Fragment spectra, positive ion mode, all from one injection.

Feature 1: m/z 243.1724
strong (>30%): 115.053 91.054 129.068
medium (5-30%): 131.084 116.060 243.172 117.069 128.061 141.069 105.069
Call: Main product ions: 115.053 C9H7+, 91.054 C7H7+. The ion is C17H23O+. Confidence 1.00. tR 420 s.
Possible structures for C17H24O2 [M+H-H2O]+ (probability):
- 0.12 falcarindiol, C=CC(O)C#CC#CC(O)C=CCCCCCCC
- 0.88 not listed

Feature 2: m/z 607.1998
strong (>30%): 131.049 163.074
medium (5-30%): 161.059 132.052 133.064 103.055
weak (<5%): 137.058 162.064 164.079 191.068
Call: Main product ions: 163.074 C10H11O2+, 161.059 C10H9O2+, 133.064 C9H9O+, 131.049 C9H7O+. The ion is C29H35O14+. Confidence 1.00. tR 216 s.

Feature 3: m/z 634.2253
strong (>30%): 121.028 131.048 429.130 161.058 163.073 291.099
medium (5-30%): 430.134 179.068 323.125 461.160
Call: Main product ions: 429.130 C26H21O6+, 131.048 C9H7O+, 121.028 C7H5O2+. The ion is C34H36NO11+. Class: Furanoid lignans. Confidence 1.00. tR 351 s.

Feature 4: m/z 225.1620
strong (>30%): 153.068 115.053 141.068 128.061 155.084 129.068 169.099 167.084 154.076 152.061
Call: Fragment formulas: 153.068 C12H9+, 141.068 C11H9+, 115.053 C9H7+. The ion is C17H21+. Confidence 0.92. tR 420 s.

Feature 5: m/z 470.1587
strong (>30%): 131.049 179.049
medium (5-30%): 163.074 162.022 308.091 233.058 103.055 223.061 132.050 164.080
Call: Fragment formulas: 223.061 C11H11O5+, 164.080 C8H10N3O+, 162.022 C5H8NO3S+, 131.049 C9H7O+. C20H28N3O8S+; most likely C20H27N3O8S as [M+H]+. No structure assigned. Class: Carboxylic acids and derivatives. Confidence 0.98. tR 211 s.
Possible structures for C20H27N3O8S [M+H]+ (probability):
- 0.23 COc1cc(C=CCSCC(NC(=O)CCC(N)C(=O)O)C(=O)NCC(=O)O)ccc1O
- 0.05 COc1cc(C=CCNC(CCC(=O)NC(CS)C(=O)NCC(=O)O)C(=O)O)ccc1O (in silico)
- 0.72 not listed

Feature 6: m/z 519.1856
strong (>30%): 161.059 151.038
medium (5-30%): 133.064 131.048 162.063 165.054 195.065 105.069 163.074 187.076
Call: Assigned ions: 195.065 C10H11O4+, 165.054 C9H9O3+, 161.059 C10H9O2+, 151.038 C8H7O3+, 133.064 C9H9O+, 131.048 C9H7O+. The ion is C26H31O11+. Confidence 0.98. tR 221 s.

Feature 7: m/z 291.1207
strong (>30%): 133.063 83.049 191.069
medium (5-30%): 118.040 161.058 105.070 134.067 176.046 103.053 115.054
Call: The ion is C16H19O5+. Class: Benzodioxoles. Confidence 0.97. tR 458 s.
Possible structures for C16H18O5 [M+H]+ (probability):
- 0.10 CC=C(C)C(=O)OCC=Cc1cc(OC)c2c(c1)OCO2 (in silico)
- 0.05 CC=C(C)C(=O)OC(=CC)c1cc(OC)c2c(c1)OCO2 (in silico)
- 0.04 COc1cc(C=CCOC(=O)C=C(C)C)cc2c1OCO2 (in silico)
- 0.81 not listed

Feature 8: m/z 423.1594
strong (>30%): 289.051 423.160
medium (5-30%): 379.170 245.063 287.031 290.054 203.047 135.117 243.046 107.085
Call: Peaks explained: 379.170 C18H28NaO7+, 289.051 C9H14NaO9+, 245.063 C8H14NaO7+. C19H28NaO9+; most likely C19H28O9 as [M+Na]+. No structure assigned. Class: Prenol lipids. Confidence 0.94. tR 284 s.

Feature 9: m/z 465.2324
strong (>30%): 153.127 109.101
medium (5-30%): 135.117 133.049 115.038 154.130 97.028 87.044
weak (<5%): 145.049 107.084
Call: Main product ions: 153.127 C10H17O+, 135.117 C10H15+, 109.101 C8H13+. The ion is C21H37O11+. Confidence 1.00. tR 222 s.

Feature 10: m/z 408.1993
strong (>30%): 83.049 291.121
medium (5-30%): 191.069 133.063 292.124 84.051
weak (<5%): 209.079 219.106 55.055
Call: Fragments: 291.121 C16H19O5+, 83.049 C5H7O+. C21H30NO7+; most likely C21H26O7 as [M+NH4]+. No structure assigned. Confidence 0.99. tR 459 s.
Possible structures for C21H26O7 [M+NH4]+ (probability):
- 0.34 CC=C(C)C(=O)OC(C)C(OC(=O)C(C)=CC)c1cc(OC)c2c(c1)OCO2
- 0.66 not listed

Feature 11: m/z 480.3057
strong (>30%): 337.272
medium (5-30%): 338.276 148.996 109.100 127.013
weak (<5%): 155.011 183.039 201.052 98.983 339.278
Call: Main product ions: 337.272 C21H37O3+, 155.011 C3H8O5P+, 109.100 C8H13+. C23H47NO7P+; most likely C23H43O7P as [M+NH4]+. No structure assigned. Class: Glycerophospholipids. Confidence 0.97. tR 446 s.
Possible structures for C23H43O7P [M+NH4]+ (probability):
- 0.45 CCCCCC=CCC=CCCCCCCCC(=O)OCC(O)COP(=O)(O)OCC
- 0.06 CCCCCC=CCC=CCCCCCCCC(=O)OCC(O)COP(=O)(OC)OC (in silico)
- 0.49 not listed

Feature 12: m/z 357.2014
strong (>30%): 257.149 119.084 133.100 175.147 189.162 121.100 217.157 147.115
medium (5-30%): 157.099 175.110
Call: Peaks explained: 257.149 C15H22NaO2+, 189.162 C14H21+, 175.147 C13H19+, 133.100 C10H13+, 121.100 C9H13+, 119.084 C9H11+. C20H30NaO4+; most likely C20H30O4 as [M+Na]+. No structure assigned. Confidence 0.90. tR 423 s.
Possible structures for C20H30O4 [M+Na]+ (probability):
- 0.18 Crispanone, CC=C(C)C(=O)OC1C=C(C)CCC2(O)C(C(C)C)CC(=O)C12C
- 0.09 Lapidine, CC=C(C)C(=O)OC1CC(C)=CC(=O)C2(C)CCC(O)(C(C)C)C12
- 0.73 not listed

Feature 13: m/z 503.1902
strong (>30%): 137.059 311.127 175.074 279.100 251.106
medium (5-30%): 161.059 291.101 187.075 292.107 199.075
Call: Fragment formulas: 311.127 C19H19O4+, 175.074 C11H11O2+, 137.059 C8H9O2+. [M+H-H2O]+ of Dehydrodiconiferyl alcohol 4-O-beta-D-glucopyranoside (C26H32O11); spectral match. COc1cc(C2Oc3c(OC)cc(C=CCO)cc3C2CO)ccc1OC1OC(CO)C(O)C(O)C1O A positional isomer or stereoisomer could give the same spectrum. Belongs to 2-arylbenzofuran flavonoids. tR 226 s.

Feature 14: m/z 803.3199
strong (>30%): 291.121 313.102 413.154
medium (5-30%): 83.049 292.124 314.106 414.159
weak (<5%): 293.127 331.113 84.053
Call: Peaks explained: 313.102 C16H18NaO5+, 83.049 C5H7O+. The ion is C42H52NaO14+. Class: Benzodioxoles. Confidence 0.91. tR 459 s.
Possible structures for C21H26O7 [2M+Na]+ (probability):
- 0.30 CC=C(C)C(=O)OC(C)C(OC(=O)C(C)=CC)c1cc(OC)c2c(c1)OCO2
- 0.70 not listed

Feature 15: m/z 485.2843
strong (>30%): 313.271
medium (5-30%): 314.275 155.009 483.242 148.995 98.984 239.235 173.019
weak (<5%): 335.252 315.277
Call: Fragments: 313.271 C19H37O3+, 239.235 C16H31O+, 155.009 C3H8O5P+. C22H45O9P, seen as [M+H]+: LPG 16:0. Belongs to lysophosphatidylglycerol. tR 426 s.

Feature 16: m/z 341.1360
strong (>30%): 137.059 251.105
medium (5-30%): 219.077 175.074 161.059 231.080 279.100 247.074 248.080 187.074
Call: Assigned ions: 251.105 C17H15O2+, 175.074 C11H11O2+, 161.059 C10H9O2+, 137.059 C8H9O2+. The ion is C20H21O5+. Confidence 1.00. tR 340 s.

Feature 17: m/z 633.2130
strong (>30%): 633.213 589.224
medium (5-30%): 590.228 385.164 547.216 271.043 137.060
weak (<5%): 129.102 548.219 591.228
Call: Assigned ions: 589.224 C28H38NaO12+, 137.060 C8H9O2+. C29H38NaO14+; most likely C29H38O14 as [M+Na]+. No structure assigned. Confidence 0.95. tR 235 s.
Possible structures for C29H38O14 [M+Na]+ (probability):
- 0.12 COc1cc(CC(CO)C(CO)Cc2ccc(OC3OC(COC(=O)CC(=O)O)C(O)C(O)C3O)c(OC)c2)ccc1O (in silico)
- 0.88 not listed

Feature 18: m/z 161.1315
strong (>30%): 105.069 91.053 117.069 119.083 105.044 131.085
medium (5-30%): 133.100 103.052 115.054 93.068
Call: Assigned ions: 133.100 C10H13+, 131.085 C10H11+, 117.069 C9H9+, 105.069 C8H9+, 93.068 C7H9+, 91.053 C7H7+. The ion is C12H17+. Confidence 0.99. tR 475 s.
Possible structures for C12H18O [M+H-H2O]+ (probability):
- 0.19 1-ethenyl-2-methyl-5-prop-1-en-2-ylcyclohex-2-en-1-ol, C=CC1(O)CC(C(=C)C)CC=C1C
- 0.81 not listed

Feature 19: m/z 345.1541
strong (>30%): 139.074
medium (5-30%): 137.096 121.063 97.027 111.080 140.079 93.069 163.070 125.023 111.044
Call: Assigned ions: 139.074 C8H11O2+, 137.096 C9H13O+, 121.063 C8H9O+. The ion is C16H25O8+. Confidence 0.92. tR 206 s.

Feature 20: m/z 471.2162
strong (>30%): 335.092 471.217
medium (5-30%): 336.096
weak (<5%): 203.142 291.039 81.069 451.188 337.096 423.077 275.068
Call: C21H36NaO10+; most likely C21H36O10 as [M+Na]+. No structure assigned. Confidence 0.96. tR 263 s.

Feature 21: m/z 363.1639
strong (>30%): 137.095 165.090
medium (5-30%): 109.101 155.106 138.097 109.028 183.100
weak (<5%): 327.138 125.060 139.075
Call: The ion is C16H27O9+. Confidence 0.98. tR 206 s.

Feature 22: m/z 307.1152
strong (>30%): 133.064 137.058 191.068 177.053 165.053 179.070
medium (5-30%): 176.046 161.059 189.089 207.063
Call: Fragments: 177.053 C10H9O3+, 137.058 C8H9O2+, 133.064 C9H9O+. The ion is C16H19O6+. Confidence 0.98. tR 300 s.

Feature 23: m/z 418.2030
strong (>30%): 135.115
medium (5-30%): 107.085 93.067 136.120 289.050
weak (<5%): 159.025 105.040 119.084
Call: Fragments: 135.115 C10H15+, 107.085 C8H11+. C19H32NO9+; most likely C19H28O9 as [M+NH4]+. No structure assigned. Confidence 0.94. tR 284 s.

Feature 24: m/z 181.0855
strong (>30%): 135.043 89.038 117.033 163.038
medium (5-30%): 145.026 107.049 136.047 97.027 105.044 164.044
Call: Fragments: 135.043 C8H7O2+, 117.033 C8H5O+, 89.038 C7H5+. C10H13O3+; most likely C10H12O3 as [M+H]+. No structure assigned. Confidence 0.94. tR 207 s.

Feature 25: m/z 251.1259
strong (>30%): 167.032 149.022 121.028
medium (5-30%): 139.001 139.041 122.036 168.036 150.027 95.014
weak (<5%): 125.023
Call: Fragments: 167.032 C8H7O4+, 149.022 C8H5O3+, 121.028 C7H5O2+, 95.014 C5H3O2+. C14H19O4+; most likely C14H18O4 as [M+H]+. No structure assigned. Confidence 0.97. tR 379 s.

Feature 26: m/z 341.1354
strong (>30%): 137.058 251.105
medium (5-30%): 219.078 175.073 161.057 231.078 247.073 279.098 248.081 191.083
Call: Main product ions: 251.105 C17H15O2+, 247.073 C17H11O2+, 231.078 C17H11O+, 219.078 C16H11O+, 137.058 C8H9O2+. The ion is C20H21O5+. Confidence 1.00. tR 313 s.

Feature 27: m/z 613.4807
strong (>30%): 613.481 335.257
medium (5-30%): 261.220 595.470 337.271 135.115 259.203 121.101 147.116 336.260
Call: The ion is C39H65O5+. Class: Glycerolipids. Confidence 1.00. tR 576 s.

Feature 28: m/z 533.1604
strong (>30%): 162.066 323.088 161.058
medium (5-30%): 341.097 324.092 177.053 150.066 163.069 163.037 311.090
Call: Main product ions: 323.088 C19H15O5+, 177.053 C10H9O3+, 161.058 C10H9O2+. C26H29O12+; most likely C26H28O12 as [M+H]+. No structure assigned. Confidence 0.90. tR 259 s.

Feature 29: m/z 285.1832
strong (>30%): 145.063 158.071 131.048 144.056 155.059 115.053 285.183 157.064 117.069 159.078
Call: Fragment formulas: 157.064 C11H9O+, 145.063 C10H9O+, 131.048 C9H7O+, 117.069 C9H9+, 115.053 C9H7+. The ion is C19H25O2+. Confidence 1.00. tR 468 s.

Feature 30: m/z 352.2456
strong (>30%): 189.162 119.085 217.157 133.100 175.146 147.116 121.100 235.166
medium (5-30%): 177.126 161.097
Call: Peaks explained: 217.157 C15H21O+, 189.162 C14H21+, 175.146 C13H19+, 147.116 C11H15+, 133.100 C10H13+, 119.085 C9H11+. C20H34NO4+; most likely C20H30O4 as [M+NH4]+. No structure assigned. Class: Prenol lipids. Confidence 0.99. tR 425 s.
Possible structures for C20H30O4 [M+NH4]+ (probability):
- 0.11 Crispanone, CC=C(C)C(=O)OC1C=C(C)CCC2(O)C(C(C)C)CC(=O)C12C
- 0.11 Lapidine, CC=C(C)C(=O)OC1CC(C)=CC(=O)C2(C)CCC(O)(C(C)C)C12
- 0.78 not listed

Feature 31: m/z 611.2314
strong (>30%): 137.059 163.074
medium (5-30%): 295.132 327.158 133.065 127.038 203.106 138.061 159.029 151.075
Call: Assigned ions: 327.158 C20H23O4+, 295.132 C19H19O3+, 163.074 C10H11O2+, 137.059 C8H9O2+. C29H39O14+; most likely C29H38O14 as [M+H]+. No structure assigned. Class: Lignan glycosides. Confidence 0.94. tR 235 s.
Possible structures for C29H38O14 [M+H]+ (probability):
- 0.18 COc1cc(CC(CO)C(COC2OC(COC(=O)CC(=O)O)C(O)C(O)C2O)Cc2ccc(O)c(OC)c2)ccc1O (in silico)
- 0.82 not listed

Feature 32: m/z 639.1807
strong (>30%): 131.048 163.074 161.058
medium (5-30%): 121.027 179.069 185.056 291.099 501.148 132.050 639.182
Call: Fragment formulas: 163.074 C10H11O2+, 131.048 C9H7O+. C34H32NaO11+; most likely C34H32O11 as [M+Na]+. No structure assigned. Class: Furanoid lignans. Confidence 0.97. tR 351 s.
Possible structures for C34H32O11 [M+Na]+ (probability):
- 0.16 COc1cc(C(O)C(COC(=O)c2ccc(O)cc2)Oc2ccc(C=CCOC(=O)c3ccc(O)cc3)cc2OC)ccc1O (in silico)
- 0.08 COc1ccc(C(O)C(COC(=O)c2ccc(O)cc2)Oc2ccc(C=CCOC(=O)c3ccc(O)cc3)cc2OC)cc1O (in silico)
- 0.76 not listed

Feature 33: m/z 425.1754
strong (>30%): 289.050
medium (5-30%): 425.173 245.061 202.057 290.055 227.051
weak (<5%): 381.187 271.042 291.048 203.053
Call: Fragments: 289.050 C9H14NaO9+, 245.061 C8H14NaO7+, 227.051 C8H12NaO6+. C19H30NaO9+; most likely C19H30O9 as [M+Na]+. No structure assigned. Confidence 0.97. tR 289 s.
Possible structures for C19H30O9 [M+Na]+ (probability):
- 0.30 C=CC(C)(CCC=C(C)C)OC1OC(COC(=O)CC(=O)O)C(O)C(O)C1O
- 0.26 CC(C)=CCCC(C)=CCOC1OC(COC(=O)CC(=O)O)C(O)C(O)C1O
- 0.44 not listed

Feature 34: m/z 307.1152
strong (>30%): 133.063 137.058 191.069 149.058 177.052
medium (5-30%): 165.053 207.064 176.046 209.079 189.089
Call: Assigned ions: 191.069 C11H11O3+, 149.058 C9H9O2+, 133.063 C9H9O+. The ion is C16H19O6+. Confidence 0.98. tR 408 s.

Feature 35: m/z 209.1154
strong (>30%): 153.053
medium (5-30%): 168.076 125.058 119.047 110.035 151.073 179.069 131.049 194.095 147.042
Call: Main product ions: 179.069 C10H11O3+, 153.053 C8H9O3+, 147.042 C9H7O2+, 131.049 C9H7O+, 125.058 C7H9O2+. C12H17O3+; most likely C12H16O3 as [M+H]+. No structure assigned. Class: Phenol ethers. Confidence 0.99. tR 349 s.
Possible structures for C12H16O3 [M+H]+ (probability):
- 0.54 Elemicin, C=CCc1cc(OC)c(OC)c(OC)c1
- 0.20 gamma-Asarone, C=CCc1cc(OC)c(OC)cc1OC
- 0.26 not listed

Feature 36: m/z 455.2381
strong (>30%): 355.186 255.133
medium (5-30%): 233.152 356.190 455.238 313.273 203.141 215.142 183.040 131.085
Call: Fragment formulas: 355.186 C20H28NaO4+, 255.133 C15H20NaO2+, 233.152 C15H21O2+, 215.142 C15H19O+. C25H36NaO6+; most likely C25H36O6 as [M+Na]+. No structure assigned. Class: Prenol lipids. Confidence 0.95. tR 469 s.
Possible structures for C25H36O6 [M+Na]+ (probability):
- 0.04 CC=C(C)C(=O)OC1CC(OC(=O)C(C)=CC)C2(C)C3C(=O)CC(C)C2C3C1(C)CO
- 0.04 CC=C(C)C(=O)OCC1=CC(OC(=O)C(C)=CC)C2(C)C(=O)CC(C(C)C)C2(O)CC1 (in silico)
- 0.03 CC=C(C)C(=O)OC1CC(C)=CC(OC(=O)C(C)=CC)C2(C)C(=O)CC(O)(C(C)C)C12 (in silico)
- 0.89 not listed

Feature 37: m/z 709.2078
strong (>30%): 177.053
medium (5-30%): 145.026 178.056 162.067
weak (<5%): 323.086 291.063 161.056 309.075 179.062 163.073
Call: The ion is C36H37O15+. Confidence 0.97. tR 321 s.

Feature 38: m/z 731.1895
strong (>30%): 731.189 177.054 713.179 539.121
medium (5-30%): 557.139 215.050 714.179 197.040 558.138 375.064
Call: The ion is C36H36NaO15+. This ion alone may not settle the call. Confidence 0.91. tR 320 s.

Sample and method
Source given for the study: food metagenome
Instrument: maXis
Study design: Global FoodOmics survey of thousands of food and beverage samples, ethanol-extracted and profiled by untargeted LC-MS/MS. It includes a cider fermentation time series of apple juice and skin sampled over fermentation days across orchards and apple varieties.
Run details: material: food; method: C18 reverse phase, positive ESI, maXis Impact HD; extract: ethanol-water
Title: GFOP - Food - Plate1-26;28
